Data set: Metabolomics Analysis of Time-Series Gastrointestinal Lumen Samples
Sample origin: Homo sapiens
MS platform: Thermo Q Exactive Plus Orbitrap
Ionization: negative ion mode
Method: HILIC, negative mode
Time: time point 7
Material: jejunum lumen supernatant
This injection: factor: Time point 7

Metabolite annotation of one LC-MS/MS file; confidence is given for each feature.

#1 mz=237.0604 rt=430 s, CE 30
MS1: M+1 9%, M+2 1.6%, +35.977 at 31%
{"ions": {"59.012": [21, "C2H3O2- loss of C6H10O6"],"69.033": [100, "C4H5O- loss of C4H8O7"],"71.012": [11, "C3H3O2- loss of C5H10O6"],"75.007": [18, "C2H3O3- loss of C6H10O5"],"85.028": [4, "C4H5O2- loss of C4H8O6"],"89.023": [8, "C3H5O3- loss of C5H8O5"],"97.028": [78, "C5H5O2- loss of C3H8O6"],"99.007": [34, "C4H3O3- loss of C4H10O5"],"101.023": [19, "C4H5O3- loss of C4H8O5"],"119.033": [15, "C4H7O4- loss of C4H6O4"],"141.018": [97, "C6H5O4- loss of C2H8O4"],"219.050": [9, "C8H11O7- loss of H2O"],"237.060": [51, "C8H13O8- (precursor)"]}}
Interpretation: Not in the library, but it fragments like Glucoheptonic acid (O=C(O)C(O)C(O)C(O)C(O)C(O)CO) offset by +12.0000 = +C. (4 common, 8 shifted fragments) So [M-H]- of C8H14O8. Treat the relationship as a lead only.

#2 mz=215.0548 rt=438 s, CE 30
{"ions": {"59.012": [9, "C2H3O2- loss of C7H8O4"],"71.012": [7, "C3H3O2- loss of C6H8O4"],"87.007": [18, "C3H3O3- loss of C6H8O3"],"89.023": [6, "C3H5O3- loss of C6H6O3"],"115.002": [9, "C4H3O4- loss of C5H8O2"],"125.023": [100, "C6H5O3- loss of C3H6O3"],"142.997": 3,"161.008": [11, "C5H5O6- loss of C4H6"],"197.043": 3,"215.055": [84, "C9H11O6- (precursor)"]}}
Interpretation: Ion formula C9H11O6-; adduct and structure open.

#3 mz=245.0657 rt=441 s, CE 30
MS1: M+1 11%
{"ions": {"75.007": 3,"127.038": 3,"137.023": [47, "C7H5O3- loss of C3H8O4"],"139.039": 2,"155.034": [6, "C7H7O4- loss of C3H6O3"],"185.044": [100, "C8H9O5- loss of C2H4O2"],"197.044": [10, "C9H9O5- loss of CH4O2"],"227.054": [9, "C10H11O6- loss of H2O"],"245.066": [18, "C10H13O7- (precursor)"]}}
Interpretation: Ion formula C10H13O7-; adduct and structure open.

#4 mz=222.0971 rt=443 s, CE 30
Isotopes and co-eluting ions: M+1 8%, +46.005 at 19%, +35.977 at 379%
{"ions": {"58.028": [6, "C2H4NO- loss of C6H12O5"],"59.012": [100, "C2H3O2- loss of C6H13NO4"],"61.892": 5,"71.012": [42, "C3H3O2- loss of C5H13NO4"],"85.028": [5, "C4H5O2- loss of C4H11NO4"],"89.023": [6, "C3H5O3- loss of C5H11NO3"],"100.039": [24, "C4H6NO2- loss of C4H10O4"],"101.023": [8, "C4H5O3- loss of C4H11NO3"],"113.023": [6, "C5H5O3- loss of C3H11NO3"],"114.055": [53, "C5H8NO2- loss of C3H8O4"],"126.055": [24, "C6H8NO2- loss of C2H8O4"],"130.050": [22, "C5H8NO3- loss of C3H8O3"],"138.055": [21, "C7H8NO2- loss of CH8O4"],"156.065": [16, "C7H10NO3- loss of CH6O3"],"172.060": [5, "C7H10NO4- loss of CH6O2"],"180.086": [7, "C6H14NO5- loss of C2H2O"],"222.097": [61, "C8H16NO6- (precursor)"]}}
Interpretation: C8H16NO6-; most likely C8H17NO6 as [M-H]-. No structure assigned. Likely class: Organooxygen compounds.
Possible structures for C8H17NO6 [M-H]- (probability): N-(1,3,4,5,6-pentahydroxyhexan-2-yl)acetamide, CC(=O)NC(CO)C(O)C(O)C(O)CO, p=41%; N-[(2S,3R,4R,5R)-2,3,4,5,6-pentahydroxyhexyl]acetamide, CC(=O)NCC(O)C(O)C(O)C(O)CO, p=3%; CC(=O)NC(CO)C(O)C(CO)OCO, p=3%; other, p=53%

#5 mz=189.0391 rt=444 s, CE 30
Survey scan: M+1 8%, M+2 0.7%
{"ions": {"72.992": [18, "C2HO3- loss of C5H8O3"],"77.948": 3,"83.049": [12, "C5H7O- loss of C2H2O5"],"97.028": [6, "C5H5O2- loss of C2H4O4"],"99.007": [30, "C4H3O3- loss of C3H6O3"],"99.044": [12, "C5H7O2- loss of C2H2O4"],"115.038": [5, "C5H7O3- loss of C2H2O3"],"127.038": [5, "C6H7O3- loss of CH2O3"],"129.018": [96, "C5H5O4- loss of C2H4O2"],"131.034": 3,"143.034": [10, "C6H7O4- loss of CH2O2"],"145.049": [17, "C6H9O4- loss of CO2"],"171.029": [23, "C7H7O5- loss of H2O"],"174.016": 26,"189.039": [100, "C7H9O6- (precursor)"]}}
Interpretation: Ion formula C7H9O6-; adduct and structure open.

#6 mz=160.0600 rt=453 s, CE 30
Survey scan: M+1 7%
{"ions": {"70.028": [12, "C3H4NO- loss of C3H6O3"],"72.044": [3, "C3H6NO- loss of C3H4O3"],"74.023": [100, "C2H4NO2- glycinate"],"98.023": [23, "C4H4NO2- loss of C2H6O2"],"98.059": 2,"116.034": [25, "C4H6NO3- loss of C2H4O"],"121.848": 2,"160.060": [9, "C6H10NO4- (precursor)"]}}
Interpretation: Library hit: CC(=O)NC(C(=O)O)C(C)O; C6H11NO4; [M-H]-.

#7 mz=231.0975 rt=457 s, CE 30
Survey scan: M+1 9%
{"ions": {"51.015": 2,"58.028": 3,"74.023": [59, "C2H4NO2- loss of C7H11NO3"],"84.044": 2,"101.070": [79, "C4H9N2O- loss of C5H6O4"],"110.023": [4, "C5H4NO2- loss of C4H11NO3"],"112.039": 3,"127.086": [4, "C6H11N2O- loss of C3H4O4"],"130.049": [4, "C5H8NO3- loss of C4H7NO2"],"143.081": [18, "C6H11N2O2- loss of C3H4O3"],"145.060": 3,"187.071": [100, "C7H11N2O4- loss of C2H4O"],"231.098": [18, "C9H15N2O5- (precursor)"]}}
Interpretation: C9H15N2O5-; most likely C9H16N2O5 as [M-H]-. No structure assigned. Likely class: Carboxylic acids and derivatives.
Possible structures for C9H16N2O5 [M-H]- (probability): 2-[[(2S)-2-acetamidopropanoyl]amino]-3-hydroxybutanoic acid, CC(=O)NC(C)C(=O)NC(C(=O)O)C(C)O (in silico), p=14%; other, p=86%

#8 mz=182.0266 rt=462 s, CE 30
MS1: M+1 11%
{"ions": {"58.028": [1, "C2H4NO- loss of C6H4OS"],"139.008": 3,"140.016": [10, "C6H6NOS- loss of C2H2O"],"149.047": 1,"182.027": [100, "C8H8NO2S- (precursor)"]}}
Interpretation: C8H8NO2S-; most likely C8H9NO2S as [M-H]-. No structure assigned.
Possible structures for C8H9NO2S [M-H]- (probability): N-(4-hydroxy-3-sulfanylphenyl)acetamide, CC(=O)Nc1ccc(O)c(S)c1, p=19%; N-(3-hydroxy-4-sulfanylphenyl)acetamide, CC(=O)Nc1ccc(S)c(O)c1 (in silico), p=3%; other, p=78%

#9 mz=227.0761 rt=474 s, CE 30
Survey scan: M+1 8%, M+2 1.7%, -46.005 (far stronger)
{"ions": {"59.012": [7, "C2H3O2- loss of C5H12O6"],"71.012": [6, "C3H3O2- loss of C4H12O6"],"73.028": 3,"89.023": [6, "C3H5O3- loss of C4H10O5"],"101.023": [10, "C4H5O3- loss of C3H10O5"],"163.060": 3,"181.070": [100, "C6H13O6- loss of CH2O2"]}}
Interpretation: Ion formula C7H15O8-; adduct and structure open. Likely class: Organooxygen compounds.

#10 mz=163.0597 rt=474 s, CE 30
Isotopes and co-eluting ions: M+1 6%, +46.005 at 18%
{"ions": {"57.033": [6, "C3H5O- loss of C3H6O4"],"59.012": [39, "C2H3O2- loss of C4H8O3"],"71.012": [35, "C3H3O2- loss of C3H8O3"],"73.028": [6, "C3H5O2- loss of C3H6O3"],"85.028": [28, "C4H5O2- loss of C2H6O3"],"89.023": [5, "C3H5O3- loss of C3H6O2"],"97.028": [4, "C5H5O2- loss of CH6O3"],"101.023": [95, "C4H5O3- loss of C2H6O2"],"113.022": [5, "C5H5O3- loss of CH6O2"],"140.185": 5,"163.059": [100, "C6H11O5- (precursor)"]}}
Interpretation: Ion formula C6H11O5-; adduct and structure open. Likely class: Organooxygen compounds.

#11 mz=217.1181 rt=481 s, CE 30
{"ions": {"74.023": [17, "C2H4NO2- loss of C7H13NO2"],"130.085": 4,"141.102": [6, "C7H13N2O- loss of C2H4O3"],"143.117": [24, "C7H15N2O- loss of C2H2O3"],"155.117": [25, "C8H15N2O- loss of CH2O3"],"169.097": [9, "C8H13N2O2- loss of CH4O2"],"181.071": 7,"187.107": [100, "C8H15N2O3- loss of CH2O"],"217.118": [40, "C9H17N2O4- (precursor)"]}}
Interpretation: C9H17N2O4-; most likely C9H18N2O4 as [M-H]-. No structure assigned.
Possible structures for C9H18N2O4 [M-H]- (probability): Leu-Ser, CC(C)CC(N)C(=O)NC(CO)C(=O)O, p=16%; isoleucylserine, CCC(C)C(N)C(=O)NC(CO)C(=O)O, p=11%; other, p=73%

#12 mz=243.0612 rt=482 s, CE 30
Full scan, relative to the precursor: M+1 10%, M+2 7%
{"ions": {"71.012": [17, "C3H3O2- loss of C6H8N2O4"],"82.028": 2,"109.040": [4, "C5H5N2O- loss of C4H6O5"],"115.002": [36, "C4H3O4- loss of C5H8N2O2"],"127.050": [100, "C5H7N2O2- loss of C4H4O4"],"128.034": [44, "C5H6NO3- loss of C4H5NO3"],"155.081": [14, "C7H11N2O2- loss of C2O4"],"174.955": 2,"199.071": [26, "C8H11N2O4- loss of CO2"],"225.050": [4, "C9H9N2O5- loss of H2O"],"243.061": [55, "C9H11N2O6- (precursor)"]}}
Interpretation: Ion formula C9H11N2O6-; adduct and structure open. Likely class: Peptidomimetics.

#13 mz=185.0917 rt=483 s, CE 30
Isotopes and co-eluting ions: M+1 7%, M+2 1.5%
{"ions": {"72.044": [2, "C3H6NO- loss of C5H7NO2"],"81.914": 1,"88.039": [26, "C3H6NO2- loss of C5H7NO"],"113.070": [5, "C5H9N2O- loss of C3H4O2"],"139.086": [2, "C7H11N2O- loss of CH2O2"],"141.065": [6, "C6H9N2O2- loss of C2H4O"],"141.102": [13, "C7H13N2O- loss of CO2"],"185.092": [100, "C8H13N2O3- (precursor)"]}}
Interpretation: Ion formula C8H13N2O3-; adduct and structure open. Likely class: Carboxylic acids and derivatives.

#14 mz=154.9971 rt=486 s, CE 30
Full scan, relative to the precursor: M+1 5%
{"ions": {"55.017": [5, "C3H3O- loss of C3O4"],"62.071": 4,"83.012": [55, "C4H3O2- loss of C2O3"],"111.007": [100, "C5H3O3- loss of CO2"],"154.997": [9, "C6H3O5- (precursor)"]}}
Interpretation: C6H3O5-; most likely C6H4O5 as [M-H]-. No structure assigned.
Possible structures for C6H4O5 [M-H]- (probability): 2,5-Furandicarboxylic acid, O=C(O)c1ccc(C(=O)O)o1, p=35%; 2-hydroxy-6-oxopyran-4-carboxylic acid, O=C(O)c1cc(O)oc(=O)c1, p=21%; 2,6-dioxo-3H-pyran-3-carboxylic acid, O=C1C=CC(C(=O)O)C(=O)O1, p=7%; 2-(2,5-dioxofuran-3-yl)acetic acid, O=C(O)CC1=CC(=O)OC1=O, p=7%; other, p=30%

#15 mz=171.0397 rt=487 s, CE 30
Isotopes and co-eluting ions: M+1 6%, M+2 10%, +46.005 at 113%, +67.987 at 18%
{"ions": {"82.028": [4, "C4H4NO- loss of C2H3NO3"],"84.008": [82, "C3H2NO2- loss of C3H5NO2"],"85.039": [22, "C3H5N2O- loss of C3H2O3"],"98.023": [6, "C4H4NO2- loss of C2H3NO2"],"100.039": [12, "C4H6NO2- loss of C2HNO2"],"108.132": 4,"109.040": [6, "C5H5N2O- loss of CH2O3"],"110.023": [7, "C5H4NO2- loss of CH3NO2"],"113.034": [11, "C4H5N2O2- loss of C2H2O2"],"125.034": [12, "C5H5N2O2- loss of CH2O2"],"127.050": [100, "C5H7N2O2- loss of CO2"],"153.018": 3,"154.013": [40, "C6H4NO4- loss of NH3"],"171.040": [32, "C6H7N2O4- (precursor)"]}}
Interpretation: Ion formula C6H7N2O4-; adduct and structure open.

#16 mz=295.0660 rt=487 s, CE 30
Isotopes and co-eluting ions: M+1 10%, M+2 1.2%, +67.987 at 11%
{"ions": {"59.012": [86, "C2H3O2-"],"71.012": [77, "C3H3O2-"],"89.023": [100, "C3H5O3-"],"101.023": [15, "C4H5O3- loss of C6H10O7"],"113.023": [23, "C5H5O3- loss of C5H10O7"],"115.003": [20, "C4H3O4- loss of C6H12O6"],"119.034": [4, "C4H7O4- loss of C6H8O6"],"133.013": [49, "C4H5O5- loss of C6H10O5"],"143.034": [5, "C6H7O4- loss of C4H8O6"],"161.044": [7, "C6H9O5- loss of C4H6O5"],"179.055": [25, "C6H11O6- loss of C4H4O4"]}}
Interpretation: C10H15O10-; most likely C10H16O10 as [M-H]-. No structure assigned.
Possible structures for C10H16O10 [M-H]- (probability): Malic acid-1-O-glucopyranoside, O=C(O)CC(OC1OC(CO)C(O)C(O)C1O)C(=O)O, p=11%; O=C(O)CC(O)C(=O)OCC1(O)OC(CO)C(O)C1O (in silico), p=7%; O=C(O)CC(O)C(=O)OCC1OC(O)C(O)C(O)C1O, p=7%; O=CC(OC(=O)C(O)CC(=O)O)C(O)C(O)C(O)CO, p=5%; other, p=70%

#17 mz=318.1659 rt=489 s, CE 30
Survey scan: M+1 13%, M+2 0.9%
{"ions": {"74.023": [69, "C2H4NO2-"],"103.050": [4, "C3H7N2O2-"],"104.034": [13, "C3H6NO3-"],"118.050": 3,"140.070": 3,"141.102": 4,"143.117": [9, "C7H15N2O- loss of C6H9NO5"],"155.118": 3,"169.097": [14, "C8H13N2O2- loss of C5H11NO4"],"187.107": [8, "C8H15N2O3- loss of C5H9NO3"],"199.108": [17, "C9H15N2O3- loss of C4H9NO3"],"200.139": [47, "C9H18N3O2- loss of C4H6O4"],"212.139": [16, "C10H18N3O2- loss of C3H6O4"],"213.122": 3,"217.118": [4, "C9H17N2O4- loss of C4H7NO2"],"226.155": 2,"231.134": 4,"244.129": [45, "C10H18N3O4- loss of C3H6O2"],"256.129": 3,"274.088": 2,"274.140": [100, "C11H20N3O5- loss of C2H4O"],"288.155": [19, "C12H22N3O5- loss of CH2O"],"318.166": [91, "C13H24N3O6- (precursor)"]}}
Interpretation: Ion formula C13H24N3O6-; adduct and structure open. Likely class: Polypeptides.

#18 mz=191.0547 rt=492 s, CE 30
{"ions": {"57.033": [13, "C3H5O- loss of C4H6O5"],"59.012": [6, "C2H3O2- loss of C5H8O4"],"85.028": [100, "C4H5O2- loss of C3H6O4"],"111.007": 2,"129.018": 2,"147.028": 3,"191.055": [24, "C7H11O6- (precursor)"]}}
Interpretation: Ion formula C7H11O6-; adduct and structure open. May be an in-source fragment.
